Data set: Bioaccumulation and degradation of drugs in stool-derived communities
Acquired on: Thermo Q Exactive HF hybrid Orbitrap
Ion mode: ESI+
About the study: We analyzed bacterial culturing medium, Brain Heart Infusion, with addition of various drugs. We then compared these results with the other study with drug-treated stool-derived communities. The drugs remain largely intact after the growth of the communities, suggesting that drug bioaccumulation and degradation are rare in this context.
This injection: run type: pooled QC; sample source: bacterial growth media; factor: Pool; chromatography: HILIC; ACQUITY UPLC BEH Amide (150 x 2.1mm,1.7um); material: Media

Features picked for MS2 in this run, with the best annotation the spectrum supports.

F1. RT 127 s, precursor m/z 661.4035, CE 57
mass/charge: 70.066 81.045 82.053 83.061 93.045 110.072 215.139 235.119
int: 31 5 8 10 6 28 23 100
label: [C4H8N+] [C4H5N2+] - [C4H7N2+] [C5H5N2+] [C5H8N3+] [C10H19N2O3+] -
Assignment: Likely formula C32H52N8O7 ([M+H]+, ion C32H53N8O7+). Class: Polypeptides.
Chance of each structure for C32H52N8O7 [M+H]+: CC(C)CC(NC(=O)C(NC(=O)C(Cc1cnc[nH]1)NC(=O)C1CCCN1)C(C)C)C(=O)N1CCCC1C(=O)NC(C(=O)O)C(C)C (in silico) 0.06; CCC(C)C(NC(=O)C(NC(=O)C(Cc1cnc[nH]1)NC(=O)C1CCCN1)C(C)C)C(=O)N1CCCC1C(=O)NC(C(=O)O)C(C)C (in silico) 0.05; not listed 0.89

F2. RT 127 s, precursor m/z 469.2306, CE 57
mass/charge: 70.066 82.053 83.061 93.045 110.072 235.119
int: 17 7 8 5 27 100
label: [C4H8N+] - [C4H7N2+] [C5H5N2+] [C5H8N3+] [C11H15N4O2+]
Assignment: Composition C22H29N8O4+; not identified further. Class: Carboxylic acids and derivatives.

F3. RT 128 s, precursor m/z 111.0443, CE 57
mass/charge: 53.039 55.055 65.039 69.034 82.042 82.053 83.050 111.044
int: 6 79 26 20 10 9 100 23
label: [C4H5+] [C4H7+] [C5H5+] [C4H5O+] - - [C5H7O+] [C6H7O2+ precursor]
Assignment: Likely formula C6H6O2 ([M+H]+, ion C6H7O2+).
Chance of each structure for C6H6O2 [M+H]+: 2-Furanacetaldehyde, O=CCc1ccco1 0.39; Hydroquinone, Oc1ccc(O)cc1 0.05; Resorcinol, Oc1cccc(O)c1 0.04; 2-(furan-3-yl)acetaldehyde, O=CCc1ccoc1 0.03; not listed 0.49
